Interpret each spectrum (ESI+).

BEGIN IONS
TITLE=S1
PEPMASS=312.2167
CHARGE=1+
60.081 48 C3H10N+
67.054 45 C5H7+
81.070 54 C6H9+
85.028 999 C4H5O2+
93.070 42 C7H9+
109.101 41 C8H13+
123.117 185 C9H15+ (loss of C8H15NO4)
151.112 46 C10H15O+ (loss of C7H15NO3)
253.143 112 C14H21O4+ (loss of C3H9N)
312.217 913 C17H30NO4+ (precursor)
END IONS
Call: CAR 10:2, C17H29NO4, [M+H]+; acylcarnitine by its class-specific fragments. Double-bond position and branching are not determined. Energy setting: 30.

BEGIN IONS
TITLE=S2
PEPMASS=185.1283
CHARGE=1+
98.060 104 C5H8NO+ (loss of C4H9NO)
100.076 66 C5H10NO+ (loss of C4H7NO)
125.107 233 C7H13N2+ (loss of C2H4O2)
126.091 999 C7H12NO+ (loss of C2H5NO)
143.118 133 C7H15N2O+ (loss of C2H2O)
170.080 26
185.128 503 C9H17N2O2+ (precursor)
END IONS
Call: The ion is C9H17N2O2+. Class: Pyrrolidines. (p = 1.00). Energy setting: 30.

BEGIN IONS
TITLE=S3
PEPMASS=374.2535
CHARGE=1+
60.081 53 C3H10N+
69.070 54 C5H9+
84.081 68 C5H10N+
85.028 289 C4H5O2+
93.070 45 C7H9+
102.091 114 C5H12NO+
135.117 99 C10H15+
153.127 49 C10H17O+
294.170 80 C16H24NO4+ (loss of C3H12O2)
374.254 999 C19H36NO6+ (precursor)
END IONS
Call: acylcarnitine; CAR 12:1;O2; C19H35NO6; [M+H]+. The places of the oxygens and of any double bond are not determined. Energy setting: 30.

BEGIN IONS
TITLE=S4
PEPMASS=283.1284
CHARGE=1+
84.044 229 C4H6NO+ (loss of C9H13NO4)
89.060 999 C4H9O2+ (loss of C9H10N2O3)
109.065 844 C7H9O+ (loss of C6H10N2O4)
130.050 479 C5H8NO3+ (loss of C8H11NO2)
133.086 483 C6H13O3+ (loss of C7H6N2O2)
137.060 611 C8H9O2+ (loss of C5H10N2O3)
154.086 139 C8H12NO2+ (loss of C5H7NO3)
177.112 176
266.102 122 C13H16NO5+ (loss of NH3)
283.130 286 C13H19N2O5+ (precursor)
END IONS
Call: Ion C13H19N2O5+, likely [M+H]+ of C13H18N2O5; structure open. Class: Carboxylic acids and derivatives. (p = 0.84). Energy setting: 30.

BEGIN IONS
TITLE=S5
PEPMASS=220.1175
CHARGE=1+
84.044 198
90.055 956 C3H8NO2+ (loss of C6H10O3)
98.024 112 C4H4NO2+ (loss of C5H14O3)
102.055 187
116.034 121 C4H6NO3+ (loss of C5H12O2)
124.076 133 C7H10NO+ (loss of C2H8O4)
184.097 188 C9H14NO3+ (loss of 2 H2O)
202.107 305 C9H16NO4+ (loss of H2O)
203.110 123
220.118 999 C9H18NO5+ (precursor)
END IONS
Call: Formula C9H17NO5, ion [M+H]+. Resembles pantothenic acid (CC(C)(CO)C(O)C(=O)NCCC(=O)O) but not peak for peak; possibly an isomer. Energy setting: 30.

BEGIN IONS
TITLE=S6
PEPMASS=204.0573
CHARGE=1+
67.054 121 C5H7+ (loss of C7H4ClN)
138.011 552 C7H5ClN+ (loss of C5H6)
152.062 21
168.081 26 C12H10N+ (loss of HCl)
169.089 44
187.031 12
204.058 999 C12H11ClN+ (precursor)
END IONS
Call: Ion C12H11ClN+, likely [M+H]+ of C12H10ClN; structure open. (p = 0.84). Energy setting: 30.

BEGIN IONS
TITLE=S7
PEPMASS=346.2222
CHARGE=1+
60.081 113 C3H10N+
69.070 48 C5H9+
85.028 983 C4H5O2+
121.101 76 C9H13+
139.112 122 C9H15O+
144.102 52 C7H14NO2+
203.128 196 C10H19O4+ (loss of C7H13NO2)
241.143 42 C13H21O4+ (loss of C4H11NO2)
287.149 63 C14H23O6+ (loss of C3H9N)
346.223 999 C17H32NO6+ (precursor)
END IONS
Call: Fragments are those of a acylcarnitine. Mass fits CAR 10:1;O2, C17H31NO6, as [M+H]+. Only the carbons, unsaturation and extra oxygens of the chain are known. Energy setting: 30.

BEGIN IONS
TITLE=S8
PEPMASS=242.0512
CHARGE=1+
73.011 335 C3H5S+ (loss of C4H11NO4S)
74.006 257 C2H4NS+ (loss of C5H12O4S)
84.044 104 C4H6NO+ (loss of C3H10O3S2)
120.011 115 C3H6NO2S+ (loss of C4H10O2S)
121.032 369 C4H9O2S+ (loss of C3H7NO2S)
130.050 231 C5H8NO3+ (loss of C2H8OS2)
153.004 879 C4H9O2S2+ (loss of C3H7NO2)
196.046 367 C6H14NO2S2+ (loss of CH2O2)
225.025 743 C7H13O4S2+ (loss of NH3)
242.051 999 C7H16NO4S2+ (precursor)
END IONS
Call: Ion C7H16NO4S2+, likely [M+H]+ of C7H15NO4S2; structure open. (p = 0.96). Energy setting: 30.
Chance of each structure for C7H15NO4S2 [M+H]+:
  2-amino-3-(3-methylsulfonylpropylsulfanyl)propanoic acid, CS(=O)(=O)CCCSCC(N)C(=O)O (in silico) 0.13
  none of these 0.87

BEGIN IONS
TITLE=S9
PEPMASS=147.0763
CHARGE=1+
83.049 36
84.044 800 C4H6NO+ (loss of CH5NO2)
86.060 192
87.064 45
91.054 36
101.071 76 C4H9N2O+ (loss of CH2O2)
102.055 28 C4H8NO2+ (loss of CH3NO)
123.964 46
130.050 999 C5H8NO3+ (loss of NH3)
147.076 298 C5H11N2O3+ (precursor)
END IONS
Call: Neutral formula C5H10N2O3 ([M+H]+); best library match Glutamine, SMILES N=C(O)CCC(N)C(=O)O. Energy setting: 30.

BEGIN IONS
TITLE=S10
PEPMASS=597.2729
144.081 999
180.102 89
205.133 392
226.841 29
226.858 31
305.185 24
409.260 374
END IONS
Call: Unknown. Energy setting: 30.

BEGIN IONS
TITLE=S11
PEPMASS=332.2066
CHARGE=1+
60.081 125 C3H10N+
85.028 999 C4H5O2+
91.054 77 C7H7+
97.101 88 C7H13+
125.096 120 C8H13O+
171.102 87 C9H15O3+ (loss of C7H15NO3)
189.112 162 C9H17O4+ (loss of C7H13NO2)
255.159 58 C14H23O4+ (loss of C2H7NO2)
273.133 56 C13H21O6+ (loss of C3H9N)
332.207 845 C16H30NO6+ (precursor)
END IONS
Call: CAR 9:1;O2, C16H29NO6, [M+H]+; acylcarnitine by its class-specific fragments. Energy setting: 30.

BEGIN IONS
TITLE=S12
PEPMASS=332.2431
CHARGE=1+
60.081 104 C3H10N+
85.028 999 C4H5O2+
91.054 173 C7H7+
97.101 48 C7H13+
125.096 74 C8H13O+
171.101 56 C9H15O3+ (loss of C8H19NO2)
189.112 83 C9H17O4+ (loss of C8H17NO)
226.849 48
240.268 66
332.242 709 C17H34NO5+ (precursor)
END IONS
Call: Lipid: CAR 10:0;O (C17H33NO5, [M+H]+). Energy setting: 30.

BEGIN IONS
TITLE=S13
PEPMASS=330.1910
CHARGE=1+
60.081 153 C3H10N+
67.054 285 C5H7+
81.070 112 C6H9+
85.028 999 C4H5O2+
109.101 781 C8H13+
123.080 86 C8H11O+
123.117 88 C9H15+
127.112 303 C8H15O+
226.852 87
330.193 313 C16H28NO6+ (precursor)
END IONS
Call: CAR 9:2;O2, C16H27NO6, [M+H]+; acylcarnitine by its class-specific fragments. Energy setting: 30.

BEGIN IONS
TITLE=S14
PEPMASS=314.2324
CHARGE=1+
60.081 61 C3H10N+
69.070 38
85.028 999 C4H5O2+
86.032 33
144.102 26
153.127 36
226.845 45
226.849 34
255.159 98 C14H23O4+ (loss of C3H9N)
314.233 859 C17H32NO4+ (precursor)
END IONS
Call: [M+H]+ of CAR 10:1, C17H31NO4 (rule-based lipid annotation). Energy setting: 30.

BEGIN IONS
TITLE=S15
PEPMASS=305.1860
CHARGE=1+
85.029 151 C4H5O2+
86.032 57
95.086 124 C7H11+
108.081 119 C7H10N+ (loss of C10H15NO3)
124.076 112 C7H10NO+ (loss of C10H15NO2)
138.091 199 C8H12NO+ (loss of C9H13NO2)
166.086 259 C9H12NO2+ (loss of C8H13NO)
180.102 999 C10H14NO2+ (loss of C7H11NO)
245.165 171 C15H21N2O+ (loss of C2H4O2)
305.186 610 C17H25N2O3+ (precursor)
END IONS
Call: The ion is C17H25N2O3+. (p = 0.98). Energy setting: 30.

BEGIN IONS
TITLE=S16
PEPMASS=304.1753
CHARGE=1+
60.081 77 C3H10N+
85.028 999 C4H5O2+
91.054 86 C7H7+
103.039 50 C4H7O3+
130.050 44 C5H8NO3+ (loss of C9H18O3)
130.065 300 C9H8N+ (loss of C5H18O6)
145.049 48 C6H9O4+ (loss of C8H17NO2)
147.076 45
203.055 61 C8H11O6+ (loss of C6H15N)
304.177 341 C14H26NO6+ (precursor)
END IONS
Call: CAR 7:1;O2, C14H25NO6, [M+H]+; acylcarnitine by its class-specific fragments. Energy setting: 30.

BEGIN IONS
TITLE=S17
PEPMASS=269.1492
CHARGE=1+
81.070 236 C6H9+ (loss of C7H12N2O4)
84.044 399 C4H6NO+ (loss of C9H15NO3)
84.081 162 C5H10N+ (loss of C8H11NO4)
95.086 568 C7H11+ (loss of C6H10N2O4)
123.080 580 C8H11O+ (loss of C5H10N2O3)
129.066 295 C5H9N2O2+ (loss of C8H12O2)
130.050 999 C5H8NO3+ (loss of C8H13NO)
147.076 438 C5H11N2O3+ (loss of C8H10O)
209.117 201 C12H17O3+ (loss of CH4N2O)
269.150 871 C13H21N2O4+ (precursor)
END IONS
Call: Ion C13H21N2O4+, likely [M+H]+ of C13H20N2O4; structure open. (p = 0.85). Energy setting: 30.

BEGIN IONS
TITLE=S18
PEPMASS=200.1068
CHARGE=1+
105.070 231 C8H9+ (loss of C5H5NO)
140.071 38
157.089 38 C11H11N+•
168.081 30 C12H10N+ (loss of CH4O)
169.089 72 C12H11N+•
170.060 34 C11H8NO+ (loss of C2H6)
182.118 48
185.084 130 C12H11NO+•
198.091 50
200.107 999 C13H14NO+ (precursor)
END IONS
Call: The ion is C13H14NO+. (p = 1.00). Energy setting: 30.
Chance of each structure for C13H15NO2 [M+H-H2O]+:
  6-methoxy-2,3,4,9-tetrahydro-1H-carbazol-1-ol, COc1ccc2[nH]c3c(c2c1)CCCC3O 0.10
  none of these 0.90

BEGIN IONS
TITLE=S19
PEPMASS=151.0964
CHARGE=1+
42.034 184
45.033 679 C2H5O+ (loss of C4H10O3)
59.049 48 C3H7O+ (loss of C3H8O3)
89.060 999 C4H9O2+ (loss of C2H6O2)
107.070 48 C4H11O3+ (loss of C2H4O)
109.051 75
130.086 106
133.086 89 C6H13O3+ (loss of H2O)
134.046 51
151.097 597 C6H15O4+ (precursor)
END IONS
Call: Ion C6H15O4+, likely [M+H]+ of C6H14O4; structure open. Class: Organooxygen compounds. (p = 0.99). Energy setting: 30.
Chance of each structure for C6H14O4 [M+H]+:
  Triethylene glycol, OCCOCCOCCO 0.47
  none of these 0.53

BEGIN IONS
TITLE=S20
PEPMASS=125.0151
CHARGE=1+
69.034 8
82.065 10
89.039 35 C7H5+ (loss of HCl)
90.047 7 C7H6+•
96.068 8
97.076 20
99.000 14 C5H4Cl+ (loss of C2H2)
107.060 7
125.015 999 C7H6Cl+ (precursor)
END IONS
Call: The ion is C7H6Cl+. Possibly formed in the source. (p = 0.94). Energy setting: 30.

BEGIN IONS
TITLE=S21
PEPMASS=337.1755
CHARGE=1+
60.081 48 C3H10N+
85.028 390 C4H5O2+
94.065 148 C6H8N+
130.065 78 C9H8N+
144.102 37 C7H14NO2+ (loss of C10H11NO3)
148.076 413 C9H10NO+ (loss of C8H15NO4)
176.071 214 C10H10NO2+ (loss of C7H15NO3)
194.081 32 C10H12NO3+ (loss of C7H13NO2)
278.102 63 C14H16NO5+ (loss of C3H9N)
337.176 999 C17H25N2O5+ (precursor)
END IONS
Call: Ion formula probably C17H25N2O5+. (p = 0.66). Energy setting: 30.

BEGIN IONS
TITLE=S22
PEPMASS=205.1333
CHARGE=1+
56.049 24
58.065 169 C3H8N+ (loss of C9H9NO)
132.081 31
142.078 51
144.081 999 C10H10N+ (loss of C2H7NO)
149.023 22
160.076 284 C10H10NO+ (loss of C2H7N)
170.073 63
177.046 60
205.133 421 C12H17N2O+ (precursor)
END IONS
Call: The ion is C12H17N2O+. Class: Indoles and derivatives. (p = 1.00). Energy setting: 30.

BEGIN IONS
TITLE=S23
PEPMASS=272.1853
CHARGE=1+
84.044 212 C4H6NO+ (loss of C10H20O3)
85.028 999 C4H5O2+ (loss of C10H21NO2)
126.099 100
129.066 112
130.050 464 C5H8NO3+ (loss of C9H18O)
131.053 274
147.076 139
148.080 87
213.112 180 C11H17O4+ (loss of C3H9N)
272.186 790 C14H26NO4+ (precursor)
END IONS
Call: [M+H]+ of CAR 7:1, C14H25NO4 (rule-based lipid annotation). Energy setting: 30.

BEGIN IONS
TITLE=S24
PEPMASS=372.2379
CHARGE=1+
60.081 70 C3H10N+
81.070 61 C6H9+
85.028 487 C4H5O2+
133.101 56 C10H13+
139.039 54 C7H7O3+
147.117 115 C11H15+
151.075 87 C9H11O2+
175.112 60 C12H15O+ (loss of C7H19NO5)
193.122 80 C12H17O2+ (loss of C7H17NO4)
372.238 999 C19H34NO6+ (precursor)
END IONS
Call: Lipid: CAR 12:2;O2 (C19H33NO6, [M+H]+). Only the carbons, unsaturation and extra oxygens of the chain are known. Energy setting: 30.

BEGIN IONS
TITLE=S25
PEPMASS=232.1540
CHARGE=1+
56.050 60 C3H6N+ (loss of C8H16O4)
83.060 104
85.028 999 C4H5O2+ (loss of C7H17NO2)
104.049 78 C7H6N+ (loss of C4H16O4)
152.071 87 C8H10NO2+ (loss of C3H12O2)
173.081 134 C8H13O4+ (loss of C3H9N)
186.091 91
204.113 90
214.097 125
232.154 614 C11H22NO4+ (precursor)
END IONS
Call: Lipid: CAR 4:0 (C11H21NO4, [M+H]+). The spectrum gives chain length, not branching or attachment site. Energy setting: 30.

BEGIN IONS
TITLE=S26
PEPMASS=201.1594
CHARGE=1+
69.070 48 C5H9+ (loss of C5H12N2O2)
72.044 101 C3H6NO+ (loss of C7H15NO)
86.060 46 C4H8NO+ (loss of C6H13NO)
86.096 917 C5H12N+ (loss of C5H9NO2)
128.107 586 C7H14NO+ (loss of C3H7NO)
142.123 265 C8H16NO+ (*CCCCCNC(=O)CC)
145.133 845 C7H17N2O+ (*NCCCCCNC(C)=O)
159.149 240 C8H19N2O+ (loss of C2H2O)
183.149 47 C10H19N2O+ (loss of H2O)
201.160 999 C10H21N2O2+ (precursor)
END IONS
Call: [M+H]+ of C10H20N2O2; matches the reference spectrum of CCC(=O)NCCCCCNC(C)=O. Energy setting: 30.

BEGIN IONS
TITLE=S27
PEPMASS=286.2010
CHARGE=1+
58.065 45 C3H8N+
60.081 60 C3H10N+
85.028 999 C4H5O2+
97.101 41 C7H13+ (loss of C8H15NO4)
130.065 115 C9H8N+ (loss of C6H20O4)
175.087 27
226.853 28
227.128 102 C12H19O4+ (loss of C3H9N)
241.097 25
286.201 831 C15H28NO4+ (precursor)
END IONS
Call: acylcarnitine; CAR 8:1; C15H27NO4; [M+H]+. Energy setting: 30.

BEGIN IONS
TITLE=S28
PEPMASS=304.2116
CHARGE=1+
85.028 989 C4H5O2+
125.060 228 C7H9O2+ (loss of C8H21NO3)
129.066 110
130.050 150 C5H8NO3+ (loss of C10H22O2)
130.065 999 C9H8N+ (loss of C6H22O5)
143.070 152 C7H11O3+ (loss of C8H19NO2)
147.076 152
158.060 105
203.055 104
304.212 693 C15H30NO5+ (precursor)
END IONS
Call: acylcarnitine; CAR 8:0;O; C15H29NO5; [M+H]+. Energy setting: 30.

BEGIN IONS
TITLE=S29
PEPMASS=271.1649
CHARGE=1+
83.060 102 C4H7N2+ (loss of C9H16O4)
84.044 362 C4H6NO+ (loss of C9H17NO3)
97.101 130 C7H13+ (loss of C6H10N2O4)
101.071 155 C4H9N2O+ (loss of C9H14O3)
125.096 234 C8H13O+ (loss of C5H10N2O3)
129.066 235 C5H9N2O2+ (loss of C8H14O2)
130.050 999 C5H8NO3+ (loss of C8H15NO)
147.076 318 C5H11N2O3+ (loss of C8H12O)
254.138 103 C13H20NO4+ (loss of NH3)
271.165 632 C13H23N2O4+ (precursor)
END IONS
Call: Ion C13H23N2O4+, likely [M+H]+ of C13H22N2O4; structure open. (p = 0.92). Energy setting: 30.

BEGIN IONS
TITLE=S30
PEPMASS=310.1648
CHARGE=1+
76.039 225 C2H6NO2+
81.070 158 C6H9+
93.070 227 C7H9+
121.065 236 C8H9O+ (loss of C8H15NO4)
171.117 125 C13H15+ (loss of C3H9NO5)
189.127 224 C13H17O+ (loss of C3H7NO4)
217.122 441 C14H17O2+ (loss of C2H7NO3)
226.849 171
292.154 363 C16H22NO4+ (loss of H2O)
310.166 999 C16H24NO5+ (precursor)
END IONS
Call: The ion is C16H24NO5+. (p = 0.93). Energy setting: 30.

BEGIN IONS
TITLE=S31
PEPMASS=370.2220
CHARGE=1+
60.081 84 C3H10N+
85.028 491 C4H5O2+
100.076 89 C5H10NO+
107.049 62 C7H7O+
145.101 79 C11H13+
149.096 66 C10H13O+
173.096 68 C12H13O+ (loss of C7H19NO5)
191.107 113 C12H15O2+ (loss of C7H17NO4)
226.849 74
370.222 999 C19H32NO6+ (precursor)
END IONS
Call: Fragments are those of a acylcarnitine. Mass fits CAR 12:3;O2, C19H31NO6, as [M+H]+. The places of the oxygens and of any double bond are not determined. Energy setting: 30.

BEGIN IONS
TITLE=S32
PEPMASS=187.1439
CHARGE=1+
72.045 151 C3H6NO+ (loss of C6H13NO)
86.097 837 C5H12N+ (loss of C4H7NO2)
128.107 802 C7H14NO+ (loss of C2H5NO)
144.081 138
145.134 995 C7H17N2O+ (loss of C2H2O)
146.060 80
152.062 460
159.092 140
172.099 122
187.144 999 C9H19N2O2+ (precursor)
END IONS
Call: C9H18N2O2, [M+H]+: N-(5-acetamidopentyl)acetamide or an isomer (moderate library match). CC(=O)NCCCCCNC(C)=O. Energy setting: 30.

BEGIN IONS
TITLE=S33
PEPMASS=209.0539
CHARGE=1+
67.054 115 C5H7+ (loss of C4H5ClF2O)
95.049 62 C6H7O+ (loss of C3H5ClF2)
125.071 100
127.012 794 C4H6ClF2+ (loss of C5H6O)
139.039 60
140.992 116 C4H4ClF2O+ (loss of C5H8)
165.028 78 C7H8ClF2+ (loss of C2H4O)
167.007 90 C6H6ClF2O+ (loss of C3H6)
181.059 291 C8H12ClF2+ (loss of CO)
209.054 999 C9H12ClF2O+ (precursor)
END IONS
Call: Formula only (level 4): ion C9H12ClF2O+; adduct uncertain. Energy setting: 30.

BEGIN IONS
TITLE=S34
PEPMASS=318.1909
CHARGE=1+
60.081 109 C3H10N+
83.086 129 C6H11+
85.028 784 C4H5O2+
111.080 67 C7H11O+
139.075 67 C8H11O2+ (loss of C7H17NO4)
144.102 51 C7H14NO2+ (loss of C8H14O4)
157.086 199 C8H13O3+ (loss of C7H15NO3)
175.096 194 C8H15O4+ (loss of C7H13NO2)
259.117 67 C12H19O6+ (loss of C3H9N)
318.191 999 C15H28NO6+ (precursor)
END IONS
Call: Lipid: CAR 8:1;O2 (C15H27NO6, [M+H]+). The places of the oxygens and of any double bond are not determined. Energy setting: 30.

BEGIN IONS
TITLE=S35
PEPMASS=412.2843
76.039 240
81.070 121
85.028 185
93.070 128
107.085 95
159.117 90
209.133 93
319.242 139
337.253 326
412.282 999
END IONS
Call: Unknown. Energy setting: 30.

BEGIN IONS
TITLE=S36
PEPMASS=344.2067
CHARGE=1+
60.081 125 C3H10N+
85.028 919 C4H5O2+
89.060 430 C4H9O2+
95.086 172 C7H11+
119.085 161 C9H11+
133.086 208 C6H13O3+
137.096 160 C9H13O+
165.091 129 C10H13O2+ (loss of C7H17NO4)
327.201 553
344.207 999 C17H30NO6+ (precursor)
END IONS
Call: Fragments are those of a acylcarnitine. Mass fits CAR 10:2;O2, C17H29NO6, as [M+H]+. Energy setting: 30.

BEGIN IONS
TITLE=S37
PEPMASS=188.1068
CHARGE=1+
69.034 41 C4H5O+ (loss of C8H9N)
115.095 23
118.065 27 C8H8N+ (loss of C4H6O)
145.089 30 C10H11N+•
146.060 171 C9H8NO+ (loss of C3H6)
160.076 142 C10H10NO+ (loss of C2H4)
170.060 60
173.083 227 C11H11NO+•
174.055 32
188.107 999 C12H14NO+ (precursor)
END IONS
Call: The ion is C12H14NO+. Possibly formed in the source. (p = 0.94). Energy setting: 30.

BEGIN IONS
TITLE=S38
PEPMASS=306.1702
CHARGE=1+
60.081 32
85.028 999 C4H5O2+
91.054 36
144.102 26
145.065 162 C10H9O+ (loss of C7H15NO3)
163.075 102 C10H11O2+ (loss of C7H13NO2)
180.102 65 C10H14NO2+ (loss of C7H10O2)
181.105 93
247.096 184 C14H15O4+ (loss of C3H9N)
306.171 684 C17H24NO4+ (precursor)
END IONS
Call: The ion is C17H24NO4+. (p = 1.00). Energy setting: 30.
